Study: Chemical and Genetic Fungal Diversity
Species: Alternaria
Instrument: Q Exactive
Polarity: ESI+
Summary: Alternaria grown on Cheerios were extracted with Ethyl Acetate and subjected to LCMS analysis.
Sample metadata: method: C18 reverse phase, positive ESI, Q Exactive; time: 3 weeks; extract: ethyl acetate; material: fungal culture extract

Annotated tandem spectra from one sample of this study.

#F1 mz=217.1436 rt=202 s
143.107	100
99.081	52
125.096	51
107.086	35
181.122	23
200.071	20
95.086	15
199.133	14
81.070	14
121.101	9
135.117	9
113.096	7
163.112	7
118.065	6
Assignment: Ion C11H21O4+, likely [M+H]+ of C11H20O4; structure open. (p = 0.97).
Annotated peaks: 81.070: C6H9+; 95.086: C7H11+; 99.081: C6H11O+; 107.086: C8H11+; 113.096: C7H13O+; 125.096: C8H13O+ (loss of C3H8O3); 135.117: C10H15+ (loss of CH6O4); 143.107: C8H15O2+ (loss of C3H6O2); 163.112: C11H15O+ (loss of 3 H2O); 181.122: C11H17O2+ (loss of 2 H2O); 199.133: C11H19O3+ (loss of H2O)

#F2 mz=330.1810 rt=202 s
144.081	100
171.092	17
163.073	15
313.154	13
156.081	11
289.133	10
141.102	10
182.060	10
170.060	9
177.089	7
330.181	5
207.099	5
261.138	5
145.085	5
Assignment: Ion C18H24N3O3+, likely [M+H]+ of C18H23N3O3; structure open. Class: Carboxylic acids and derivatives. (p = 0.96).
Annotated peaks: 141.102: C7H13N2O+; 144.081: C10H10N+; 156.081: C11H10N+; 170.060: C11H8NO+; 171.092: C11H11N2+; 182.060: C12H8NO+; 313.154: C18H21N2O3+ (loss of NH3); 330.181: C18H24N3O3+ precursor
Structure candidates for C18H23N3O3 [M+H]+, most likely first: CC(C)CC(NC(=O)C1Cc2c([nH]c3ccccc23)CN1)C(=O)O (in silico): 0.10; CCC(C)C(NC(=O)C1Cc2c([nH]c3ccccc23)CN1)C(=O)O (in silico): 0.03; not listed: 0.87

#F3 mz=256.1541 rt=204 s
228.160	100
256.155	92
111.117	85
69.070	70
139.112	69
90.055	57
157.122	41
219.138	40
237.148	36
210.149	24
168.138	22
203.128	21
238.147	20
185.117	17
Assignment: The ion is C13H22NO4+. (p = 0.94).
Annotated peaks: 69.070: C5H9+; 90.055: C3H8NO2+; 111.117: C8H15+; 139.112: C9H15O+; 157.122: C9H17O2+ (loss of C4H5NO2); 168.138: C10H18NO+ (loss of C3H4O3); 185.117: C10H17O3+ (loss of C3H5NO); 203.128: C10H19O4+ (loss of C3H3N); 210.149: C12H20NO2+ (loss of CH2O2); 228.160: C12H22NO3+ (loss of CO); 256.155: C13H22NO4+ precursor

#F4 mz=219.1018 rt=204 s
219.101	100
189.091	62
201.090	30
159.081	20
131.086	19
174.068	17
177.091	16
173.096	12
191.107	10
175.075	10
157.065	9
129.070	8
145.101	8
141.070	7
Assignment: The ion is C13H15O3+. (p = 1.00).
Annotated peaks: 129.070: C10H9+ (loss of C3H6O3); 131.086: C10H11+ (loss of C3H4O3); 141.070: C11H9+ (loss of C2H6O3); 145.101: C11H13+ (loss of C2H2O3); 157.065: C11H9O+ (loss of C2H6O2); 159.081: C11H11O+ (loss of C2H4O2); 173.096: C12H13O+ (loss of CH2O2); 174.068: C11H10O2+•; 175.075: C11H11O2+ (loss of C2H4O); 177.091: C11H13O2+ (loss of C2H2O); 189.091: C12H13O2+ (loss of CH2O); 191.107: C12H15O2+ (loss of CO); 201.090: C13H13O2+ (loss of H2O); 219.101: C13H15O3+ precursor

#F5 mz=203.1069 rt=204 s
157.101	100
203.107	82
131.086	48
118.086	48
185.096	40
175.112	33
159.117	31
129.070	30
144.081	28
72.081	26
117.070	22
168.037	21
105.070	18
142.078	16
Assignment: The ion is C13H15O2+. (p = 1.00).
Annotated peaks: 105.070: C8H9+ (loss of C5H6O2); 117.070: C9H9+ (loss of C4H6O2); 129.070: C10H9+ (loss of C3H6O2); 131.086: C10H11+ (loss of C3H4O2); 142.078: C11H10+•; 157.101: C12H13+ (loss of CH2O2); 159.117: C12H15+ (loss of CO2); 175.112: C12H15O+ (loss of CO); 185.096: C13H13O+ (loss of H2O); 203.107: C13H15O2+ precursor

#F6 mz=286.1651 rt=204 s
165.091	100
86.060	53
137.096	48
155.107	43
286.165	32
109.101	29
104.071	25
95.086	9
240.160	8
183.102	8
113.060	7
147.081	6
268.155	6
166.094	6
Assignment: Ion C14H24NO5+, likely [M+H]+ of C14H23NO5; structure open. (p = 0.92).
Annotated peaks: 86.060: C4H8NO+; 95.086: C7H11+; 104.071: C4H10NO2+; 109.101: C8H13+; 113.060: C6H9O2+; 137.096: C9H13O+; 147.081: C10H11O+; 155.107: C9H15O2+; 165.091: C10H13O2+; 183.102: C10H15O3+; 240.160: C13H22NO3+ (loss of CH2O2); 268.155: C14H22NO4+ (loss of H2O); 286.165: C14H24NO5+ precursor
Structure candidates for C14H23NO5 [M+H]+, most likely first: CC(CC=CCC(C)C(=O)NCCCC(=O)O)C(=O)O (in silico): 0.09; CC(=CCCC(C)CC(=O)O)C(=O)NCCCC(=O)O (in silico): 0.04; not listed: 0.87

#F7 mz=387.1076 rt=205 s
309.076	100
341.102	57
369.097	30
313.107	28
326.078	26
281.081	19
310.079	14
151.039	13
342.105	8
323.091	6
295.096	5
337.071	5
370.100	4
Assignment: Ion C20H19O8+, likely [M+H]+ of C20H18O8; structure open. (p = 0.98).
Annotated peaks: 151.039: C8H7O3+; 281.081: C17H13O4+; 295.096: C18H15O4+ (loss of C2H4O4); 309.076: C18H13O5+ (loss of C2H6O3); 313.107: C18H17O5+ (loss of C2H2O3); 323.091: C19H15O5+ (loss of CH2O2 + H2O); 326.078: C18H14O6+•; 337.071: C19H13O6+ (loss of CH6O2); 341.102: C19H17O6+ (loss of CH2O2); 369.097: C20H17O7+ (loss of H2O)

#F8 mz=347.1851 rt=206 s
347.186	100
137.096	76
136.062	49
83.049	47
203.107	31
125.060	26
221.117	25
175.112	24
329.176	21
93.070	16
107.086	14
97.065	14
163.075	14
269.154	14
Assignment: The ion is C20H27O5+. (p = 1.00).
Annotated peaks: 83.049: C5H7O+; 93.070: C7H9+; 97.065: C6H9O+; 107.086: C8H11+; 125.060: C7H9O2+; 137.096: C9H13O+; 163.075: C10H11O2+; 175.112: C12H15O+; 203.107: C13H15O2+; 221.117: C13H17O3+; 269.154: C18H21O2+ (loss of C2H6O3); 329.176: C20H25O4+ (loss of H2O); 347.186: C20H27O5+ precursor

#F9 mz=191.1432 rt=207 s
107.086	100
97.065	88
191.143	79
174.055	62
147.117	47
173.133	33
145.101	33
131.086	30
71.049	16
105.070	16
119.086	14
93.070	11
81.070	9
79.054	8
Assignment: The ion is C13H19O+. (p = 1.00).
Annotated peaks: 71.049: C4H7O+; 79.054: C6H7+; 81.070: C6H9+; 93.070: C7H9+ (loss of C6H10O); 97.065: C6H9O+ (loss of C7H10); 105.070: C8H9+ (loss of C5H10O); 107.086: C8H11+ (loss of C5H8O); 119.086: C9H11+ (loss of C4H8O); 131.086: C10H11+ (loss of C3H8O); 145.101: C11H13+ (loss of C2H6O); 147.117: C11H15+ (loss of C2H4O); 173.133: C13H17+ (loss of H2O); 191.143: C13H19O+ precursor

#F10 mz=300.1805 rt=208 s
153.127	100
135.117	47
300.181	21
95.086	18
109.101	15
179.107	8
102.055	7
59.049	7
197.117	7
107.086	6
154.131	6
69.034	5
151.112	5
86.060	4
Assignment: The ion is C15H26NO5+. (p = 1.00).
Annotated peaks: 59.049: C3H7O+; 69.034: C4H5O+; 86.060: C4H8NO+; 95.086: C7H11+; 102.055: C4H8NO2+; 107.086: C8H11+; 109.101: C8H13+; 135.117: C10H15+; 151.112: C10H15O+; 153.127: C10H17O+; 179.107: C11H15O2+; 197.117: C11H17O3+; 300.181: C15H26NO5+ precursor

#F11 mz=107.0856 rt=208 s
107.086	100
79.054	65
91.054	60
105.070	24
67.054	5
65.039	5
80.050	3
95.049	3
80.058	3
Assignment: The ion is C8H11+. (p = 1.00) Possibly an in-source product of F9.
Annotated peaks: 65.039: C5H5+ (loss of C3H6); 67.054: C5H7+ (loss of C3H4); 79.054: C6H7+ (loss of C2H4); 91.054: C7H7+ (loss of CH4); 107.086: C8H11+ precursor

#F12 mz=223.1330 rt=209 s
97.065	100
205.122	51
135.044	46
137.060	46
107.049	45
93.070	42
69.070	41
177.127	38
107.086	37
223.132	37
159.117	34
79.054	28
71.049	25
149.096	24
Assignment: The ion is C13H19O3+. (p = 1.00).
Annotated peaks: 69.070: C5H9+; 71.049: C4H7O+; 79.054: C6H7+; 93.070: C7H9+; 97.065: C6H9O+; 107.049: C7H7O+; 107.086: C8H11+; 135.044: C8H7O2+ (loss of C5H12O); 137.060: C8H9O2+ (loss of C5H10O); 149.096: C10H13O+ (loss of C3H6O2); 159.117: C12H15+ (loss of CH2O2 + H2O); 177.127: C12H17O+ (loss of CH2O2); 205.122: C13H17O2+ (loss of H2O); 223.132: C13H19O3+ precursor

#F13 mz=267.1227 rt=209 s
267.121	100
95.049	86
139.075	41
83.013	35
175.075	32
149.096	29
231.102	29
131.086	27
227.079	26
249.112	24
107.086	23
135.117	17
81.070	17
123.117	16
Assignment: Unknown.

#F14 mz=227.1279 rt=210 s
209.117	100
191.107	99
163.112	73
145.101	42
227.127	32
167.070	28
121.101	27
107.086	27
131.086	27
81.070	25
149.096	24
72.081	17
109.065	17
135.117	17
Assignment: The ion is C12H19O4+. (p = 1.00).
Annotated peaks: 81.070: C6H9+; 107.086: C8H11+; 109.065: C7H9O+; 131.086: C10H11+ (loss of C2H8O4); 135.117: C10H15+ (loss of C2H4O4); 145.101: C11H13+ (loss of CH6O4); 149.096: C10H13O+ (loss of C2H6O3); 163.112: C11H15O+ (loss of CH2O2 + H2O); 167.070: C9H11O3+ (loss of C3H8O); 191.107: C12H15O2+ (loss of 2 H2O); 209.117: C12H17O3+ (loss of H2O); 227.127: C12H19O4+ precursor

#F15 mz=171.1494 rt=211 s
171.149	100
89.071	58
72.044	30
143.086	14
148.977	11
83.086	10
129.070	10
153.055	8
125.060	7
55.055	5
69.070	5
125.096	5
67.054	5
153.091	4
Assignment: Ion C9H19N2O+, likely [M+H]+ of C9H18N2O; structure open. (p = 0.94).
Annotated peaks: 55.055: C4H7+; 67.054: C5H7+; 69.070: C5H9+; 72.044: C3H6NO+ (loss of C6H13N); 83.086: C6H11+ (loss of C3H8N2O); 89.071: C3H9N2O+ (loss of C6H10); 125.096: C8H13O+ (loss of CH6N2); 171.149: C9H19N2O+ precursor

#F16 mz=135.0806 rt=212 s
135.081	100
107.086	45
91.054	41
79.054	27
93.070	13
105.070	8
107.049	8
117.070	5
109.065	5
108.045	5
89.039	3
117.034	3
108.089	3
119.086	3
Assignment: The ion is C9H11O+. Possibly formed in the source. (p = 1.00).
Annotated peaks: 79.054: C6H7+ (loss of C3H4O); 89.039: C7H5+ (loss of C2H6O); 91.054: C7H7+ (loss of C2H4O); 93.070: C7H9+ (loss of C2H2O); 105.070: C8H9+ (loss of CH2O); 107.049: C7H7O+ (loss of C2H4); 107.086: C8H11+ (loss of CO); 109.065: C7H9O+ (loss of C2H2); 117.070: C9H9+ (loss of H2O); 135.081: C9H11O+ precursor

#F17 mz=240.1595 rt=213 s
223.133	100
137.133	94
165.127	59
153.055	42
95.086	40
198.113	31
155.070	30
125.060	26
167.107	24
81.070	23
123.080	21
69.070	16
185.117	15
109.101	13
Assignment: Best ion formula, uncertain: C13H22NO3+. (p = 0.78).
Annotated peaks: 69.070: C5H9+; 81.070: C6H9+; 95.086: C7H11+; 109.101: C8H13+; 123.080: C8H11O+; 125.060: C7H9O2+; 137.133: C10H17+; 153.055: C8H9O3+ (loss of C5H13N); 155.070: C8H11O3+ (loss of C5H11N); 165.127: C11H17O+ (loss of C2H5NO2); 167.107: C10H15O2+ (loss of C3H7NO); 185.117: C10H17O3+ (loss of C3H5N); 198.113: C10H16NO3+ (loss of C3H6); 223.133: C13H19O3+ (loss of NH3)

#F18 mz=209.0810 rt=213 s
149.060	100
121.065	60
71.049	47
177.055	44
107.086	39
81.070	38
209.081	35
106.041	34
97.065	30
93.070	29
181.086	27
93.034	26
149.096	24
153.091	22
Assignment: The ion is C11H13O4+. (p = 1.00).
Annotated peaks: 71.049: C4H7O+; 81.070: C6H9+; 93.034: C6H5O+; 93.070: C7H9+; 97.065: C6H9O+; 106.041: C7H6O+•; 107.086: C8H11+; 121.065: C8H9O+ (loss of C3H4O3); 149.060: C9H9O2+ (loss of C2H4O2); 153.091: C9H13O2+ (loss of C2O2); 177.055: C10H9O3+ (loss of CH4O); 181.086: C10H13O3+ (loss of CO); 209.081: C11H13O4+ precursor

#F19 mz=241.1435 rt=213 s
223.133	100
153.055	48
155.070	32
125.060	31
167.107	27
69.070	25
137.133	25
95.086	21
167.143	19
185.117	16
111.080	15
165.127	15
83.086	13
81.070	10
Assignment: Ion C13H21O4+, likely [M+H]+ of C13H20O4; structure open. (p = 0.99).
Annotated peaks: 69.070: C5H9+; 81.070: C6H9+; 83.086: C6H11+; 95.086: C7H11+; 111.080: C7H11O+; 125.060: C7H9O2+; 137.133: C10H17+; 153.055: C8H9O3+ (loss of C5H12O); 155.070: C8H11O3+ (loss of C5H10O); 165.127: C11H17O+ (loss of C2H4O3); 167.107: C10H15O2+ (loss of C3H6O2); 167.143: C11H19O+ (loss of C2H2O3); 185.117: C10H17O3+ (loss of C3H4O); 223.133: C13H19O3+ (loss of H2O)

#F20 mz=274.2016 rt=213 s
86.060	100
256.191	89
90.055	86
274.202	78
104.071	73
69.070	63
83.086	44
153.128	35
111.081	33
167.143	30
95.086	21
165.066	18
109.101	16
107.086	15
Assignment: Ion C14H28NO4+, likely [M+H]+ of C14H27NO4; structure open. Class: Carboxylic acids and derivatives. (p = 0.96).
Annotated peaks: 69.070: C5H9+; 83.086: C6H11+; 86.060: C4H8NO+; 90.055: C3H8NO2+; 95.086: C7H11+; 104.071: C4H10NO2+; 107.086: C8H11+; 109.101: C8H13+; 111.081: C7H11O+; 153.128: C10H17O+; 167.143: C11H19O+; 256.191: C14H26NO3+ (loss of H2O); 274.202: C14H28NO4+ precursor

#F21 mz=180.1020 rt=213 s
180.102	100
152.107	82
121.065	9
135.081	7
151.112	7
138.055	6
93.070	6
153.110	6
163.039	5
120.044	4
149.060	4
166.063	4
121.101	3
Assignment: Ion C10H14NO2+, likely [M+H]+ of C10H13NO2; structure open. (p = 0.90).
Annotated peaks: 93.070: C7H9+ (loss of C3H5NO2); 120.044: C7H6NO+ (loss of C3H8O); 121.065: C8H9O+ (loss of C2H5NO); 135.081: C9H11O+ (loss of CH3NO); 138.055: C7H8NO2+ (loss of C3H6); 149.060: C9H9O2+ (loss of CH5N); 152.107: C9H14NO+ (loss of CO); 180.102: C10H14NO2+ precursor
Structure candidates for C10H13NO2 [M+H]+, most likely first: fusaric acid, CCCCc1ccc(C(=O)O)nc1: 0.48; not listed: 0.52

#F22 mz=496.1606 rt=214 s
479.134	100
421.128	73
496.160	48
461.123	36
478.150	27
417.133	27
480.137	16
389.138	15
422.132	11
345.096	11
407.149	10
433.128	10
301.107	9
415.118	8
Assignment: The ion is C26H26NO9+. (p = 0.93).
Annotated peaks: 301.107: C17H17O5+; 345.096: C18H17O7+; 389.138: C24H21O5+; 407.149: C24H23O6+ (loss of C2H3NO3); 415.118: C25H19O6+ (loss of CH7NO3); 417.133: C25H21O6+ (loss of CH5NO3); 421.128: C24H21O7+ (loss of C2H5NO2); 433.128: C25H21O7+ (loss of CH5NO2); 461.123: C26H21O8+ (loss of H2O + NH3); 478.150: C26H24NO8+ (loss of H2O); 479.134: C26H23O9+ (loss of NH3); 496.160: C26H26NO9+ precursor

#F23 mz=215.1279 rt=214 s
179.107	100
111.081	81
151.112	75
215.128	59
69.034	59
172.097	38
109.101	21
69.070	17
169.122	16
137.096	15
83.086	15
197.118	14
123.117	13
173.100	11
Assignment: The ion is C11H19O4+. (p = 1.00).
Annotated peaks: 69.034: C4H5O+; 69.070: C5H9+; 83.086: C6H11+; 109.101: C8H13+; 111.081: C7H11O+; 137.096: C9H13O+ (loss of C2H6O3); 151.112: C10H15O+ (loss of CH2O2 + H2O); 169.122: C10H17O2+ (loss of CH2O2); 179.107: C11H15O2+ (loss of 2 H2O); 197.118: C11H17O3+ (loss of H2O); 215.128: C11H19O4+ precursor

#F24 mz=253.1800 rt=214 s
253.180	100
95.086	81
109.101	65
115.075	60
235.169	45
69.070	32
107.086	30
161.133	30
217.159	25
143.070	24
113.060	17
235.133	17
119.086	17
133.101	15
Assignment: The ion is C15H25O3+. (p = 1.00).
Annotated peaks: 69.070: C5H9+; 95.086: C7H11+; 107.086: C8H11+; 109.101: C8H13+; 113.060: C6H9O2+; 115.075: C6H11O2+; 119.086: C9H11+; 133.101: C10H13+; 143.070: C7H11O3+; 161.133: C12H17+ (loss of C3H8O3); 217.159: C15H21O+ (loss of 2 H2O); 235.169: C15H23O2+ (loss of H2O); 253.180: C15H25O3+ precursor

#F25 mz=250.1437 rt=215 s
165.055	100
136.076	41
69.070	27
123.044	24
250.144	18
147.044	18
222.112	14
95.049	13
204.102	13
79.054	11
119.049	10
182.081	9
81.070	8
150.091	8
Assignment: The ion is C14H20NO3+. Class: Carboxylic acids and derivatives. (p = 1.00).
Annotated peaks: 69.070: C5H9+; 79.054: C6H7+; 81.070: C6H9+; 95.049: C6H7O+; 119.049: C8H7O+; 123.044: C7H7O2+; 136.076: C8H10NO+; 147.044: C9H7O2+; 150.091: C9H12NO+; 165.055: C9H9O3+ (loss of C5H11N); 182.081: C9H12NO3+ (loss of C5H8); 204.102: C12H14NO2+ (loss of C2H6O); 222.112: C12H16NO3+ (loss of C2H4); 250.144: C14H20NO3+ precursor

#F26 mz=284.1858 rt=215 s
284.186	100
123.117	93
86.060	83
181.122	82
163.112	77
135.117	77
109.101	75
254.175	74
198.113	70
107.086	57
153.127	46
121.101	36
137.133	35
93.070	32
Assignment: The ion is C15H26NO4+. (p = 1.00).
Annotated peaks: 86.060: C4H8NO+; 93.070: C7H9+; 107.086: C8H11+; 109.101: C8H13+; 135.117: C10H15+; 137.133: C10H17+; 153.127: C10H17O+; 163.112: C11H15O+; 181.122: C11H17O2+; 198.113: C10H16NO3+ (loss of C5H10O); 254.175: C14H24NO3+ (loss of CH2O); 284.186: C15H26NO4+ precursor

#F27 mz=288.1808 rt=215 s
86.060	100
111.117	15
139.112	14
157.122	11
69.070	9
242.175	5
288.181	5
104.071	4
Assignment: Ion C14H26NO5+, likely [M+H]+ of C14H25NO5; structure open. (p = 0.99).
Annotated peaks: 69.070: C5H9+; 86.060: C4H8NO+; 104.071: C4H10NO2+; 111.117: C8H15+; 139.112: C9H15O+; 157.122: C9H17O2+; 242.175: C13H24NO3+ (loss of CH2O2); 288.181: C14H26NO5+ precursor

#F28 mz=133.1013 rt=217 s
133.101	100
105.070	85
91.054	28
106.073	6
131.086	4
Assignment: The ion is C10H13+. (p = 1.00).
Annotated peaks: 91.054: C7H7+ (loss of C3H6); 105.070: C8H9+ (loss of C2H4); 133.101: C10H13+ precursor

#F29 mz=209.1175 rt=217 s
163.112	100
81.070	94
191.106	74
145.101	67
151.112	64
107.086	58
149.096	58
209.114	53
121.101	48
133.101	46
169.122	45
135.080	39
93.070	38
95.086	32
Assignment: Unassigned.

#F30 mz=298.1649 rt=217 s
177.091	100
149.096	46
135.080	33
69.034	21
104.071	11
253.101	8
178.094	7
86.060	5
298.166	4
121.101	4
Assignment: The ion is C15H24NO5+. (p = 1.00).
Annotated peaks: 69.034: C4H5O+; 86.060: C4H8NO+; 104.071: C4H10NO2+; 135.080: C9H11O+; 149.096: C10H13O+; 177.091: C11H13O2+; 298.166: C15H24NO5+ precursor

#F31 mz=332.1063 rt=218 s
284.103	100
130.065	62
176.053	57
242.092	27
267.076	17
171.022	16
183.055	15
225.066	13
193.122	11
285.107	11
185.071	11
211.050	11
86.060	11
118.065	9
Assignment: Ion C16H18N3O3S+, likely [M+H]+ of C16H17N3O3S; structure open. (p = 0.97).
Annotated peaks: 86.060: C4H8NO+; 118.065: C8H8N+; 130.065: C9H8N+; 176.053: C10H10NS+; 183.055: C11H7N2O+; 185.071: C11H9N2O+; 211.050: C12H7N2O2+; 225.066: C13H9N2O2+; 242.092: C13H12N3O2+ (loss of C3H6OS); 267.076: C15H11N2O3+ (loss of CH7NS); 284.103: C15H14N3O3+ (loss of CH4S)
Structure candidates for C16H17N3O3S [M+H]+, most likely first: CSC1(Cc2c[nH]c3ccccc23)NC(=O)C(C(C)=O)NC1=O (in silico): 0.11; CSC1(CO)C(=O)NC(=Cc2c[nH]c3ccccc23)C(=O)N1C: 0.05; not listed: 0.84

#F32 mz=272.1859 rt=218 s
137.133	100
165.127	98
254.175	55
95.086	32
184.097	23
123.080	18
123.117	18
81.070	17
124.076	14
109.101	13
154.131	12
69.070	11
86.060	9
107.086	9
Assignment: The ion is C14H26NO4+. (p = 0.99).
Annotated peaks: 69.070: C5H9+; 81.070: C6H9+; 86.060: C4H8NO+; 95.086: C7H11+; 107.086: C8H11+; 109.101: C8H13+; 123.080: C8H11O+; 124.076: C7H10NO+; 137.133: C10H17+; 165.127: C11H17O+; 184.097: C9H14NO3+ (loss of C5H12O); 254.175: C14H24NO3+ (loss of H2O)

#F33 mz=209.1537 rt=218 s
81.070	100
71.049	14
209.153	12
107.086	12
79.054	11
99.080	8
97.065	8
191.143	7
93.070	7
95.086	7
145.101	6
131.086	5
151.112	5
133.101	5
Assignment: The ion is C13H21O2+. (p = 1.00).
Annotated peaks: 71.049: C4H7O+; 79.054: C6H7+; 81.070: C6H9+; 93.070: C7H9+; 95.086: C7H11+; 97.065: C6H9O+; 99.080: C6H11O+; 107.086: C8H11+; 131.086: C10H11+ (loss of C3H10O2); 133.101: C10H13+ (loss of C3H8O2); 145.101: C11H13+ (loss of C2H8O2); 151.112: C10H15O+ (loss of C3H6O); 191.143: C13H19O+ (loss of H2O); 209.153: C13H21O2+ precursor
